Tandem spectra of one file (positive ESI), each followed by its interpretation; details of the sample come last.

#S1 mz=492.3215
- 100.1132; 2
- 251.0468; 26 C12H12O4P+
- 307.1104; 34 C16H20O4P+
- 363.1717; 86 C20H28O4P+
- 390.9653; 6
- 390.9826; 3
- 419.2326; 65 C24H36O4P+ loss of C4H11N
- 475.2978; 100 C28H44O4P+ loss of NH3
- 492.3257; 44 C28H47NO4P+ precursor
-> Ion C28H47NO4P+, likely [M+NH4]+ of C28H43O4P; structure open. Class: Organic phosphoric acids and derivatives. Elutes at 1188 s.
Ranked candidates for C28H43O4P [M+NH4]+: bis(2,4-ditert-butylphenyl) hydrogen phosphate, CC(C)(C)c1ccc(OP(=O)(O)Oc2ccc(C(C)(C)C)cc2C(C)(C)C)c(C(C)(C)C)c1, p=0.43; other, p=0.57

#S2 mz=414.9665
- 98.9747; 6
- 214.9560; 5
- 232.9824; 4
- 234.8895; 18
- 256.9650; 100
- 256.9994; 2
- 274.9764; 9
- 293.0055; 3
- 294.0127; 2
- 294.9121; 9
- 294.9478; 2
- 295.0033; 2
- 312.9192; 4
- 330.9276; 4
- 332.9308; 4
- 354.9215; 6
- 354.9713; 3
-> Unassigned. Elutes at 1101 s.

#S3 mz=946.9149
- 575.5034; 6
- 577.5140; 5
- 603.5281; 10
- 645.6215; 5 C43H81O3+
- 647.6311; 100 C43H83O3+
- 649.6472; 23 C43H85O3+
- 673.6469; 46 C45H85O3+
- 675.6624; 12 C45H87O3+
- 929.8776; 7
- 929.9174; 4
- 946.9064; 96
-> Formula C61H116O5 ([M+NH4]+), rings plus double bonds: 4. No structure assigned. Elutes at 713 s.

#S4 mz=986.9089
- 575.5012; 1 C37H67O4+
- 601.5159; 19
- 603.5275; 7 C38H69NO4+•
- 629.5449; 2
- 659.5938; 1
- 661.6010; 1
- 685.6113; 2 C45H81O4+
- 687.6272; 30 C45H83O4+
- 689.6422; 23 C45H85O4+
- 713.6423; 2 C47H85O4+
- 715.6605; 1
- 969.8907; 3 C63H117O6+ loss of NH3
- 983.7428; 1
- 986.9071; 100 C63H120NO6+ precursor
-> Composition C63H120NO6+; not identified further. Class: Glycerolipids. Elutes at 684 s.

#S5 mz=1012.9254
- 599.5036; 4 C39H67O4+
- 601.5186; 8 C39H69O4+
- 602.5181; 1 C38H68NO4+
- 603.5369; 2 C39H71O4+
- 627.5267; 2 C40H69NO4+•
- 627.5500; 1
- 629.5359; 1
- 631.5675; 1 C41H75O4+
- 657.5795; 1 C43H77O4+
- 685.5848; 1
- 685.6039; 1
- 687.6345; 3 C45H83O4+
- 689.6354; 2 C44H83NO4+•
- 689.6607; 2
- 691.6393; 1
- 711.6120; 2
- 711.6464; 1 C44H87O6+
- 713.6448; 11 C47H85O4+
- 713.7042; 1 C45H93O5+
- 715.6581; 13 C47H87O4+
- 739.6373; 1
- 741.6614; 1
- 927.8426; 1 C60H111O6+ loss of C5H11N
- 977.8962; 1 C65H117O5+ loss of H2O + NH3
- 995.8888; 3
- 995.9178; 1
- 1009.6692; 1
- 1012.9205; 100 C65H122NO6+ precursor
-> Precursor ion composition C65H122NO6+; no structure assigned. Elutes at 687 s.

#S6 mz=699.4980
- 120.9650; 1
- 429.2404; 1
- 579.5347; 26 C35H72NaO4+
- 595.1624; 1
- 601.5153; 30 C37H70NaO4+ loss of H3PO4
- 639.1570; 3
- 699.4934; 100 C37H73NaO8P+ precursor
-> Ion C37H73NaO8P+, likely [M+Na]+ of C37H73O8P; structure open. Class: Glycerophospholipids. Elutes at 1069 s.

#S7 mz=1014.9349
- 393.0388; 1
- 433.0242; 1
- 575.5059; 1 C37H67O4+
- 601.5190; 16 C39H69O4+
- 603.5325; 3 C39H71O4+
- 609.0466; 1
- 627.0543; 1
- 629.5556; 2 C41H73O4+
- 631.5627; 1
- 687.6120; 1
- 689.6398; 1
- 689.6748; 1
- 691.6577; 1
- 715.6585; 22 C47H87O4+
- 717.6735; 18 C47H89O4+
- 741.6783; 1
- 743.6938; 1 C49H91O4+
- 803.0557; 1
- 803.0906; 1
- 997.9169; 3 C65H121O6+ loss of NH3
- 1011.6909; 1
- 1014.9373; 100 C65H124NO6+ precursor
-> Best ion formula, uncertain: C65H124NO6+. Elutes at 702 s.

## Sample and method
Source: Homo sapiens
Study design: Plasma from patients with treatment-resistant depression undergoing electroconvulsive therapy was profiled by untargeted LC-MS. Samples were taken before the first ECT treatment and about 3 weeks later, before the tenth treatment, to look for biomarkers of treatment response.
Treatment: electroconvulsive therapy
Clinical group: treatment-resistant depression
Time: about 3 weeks, before tenth ECT
Method: QTOF positive mode
Material: blood plasma
Project: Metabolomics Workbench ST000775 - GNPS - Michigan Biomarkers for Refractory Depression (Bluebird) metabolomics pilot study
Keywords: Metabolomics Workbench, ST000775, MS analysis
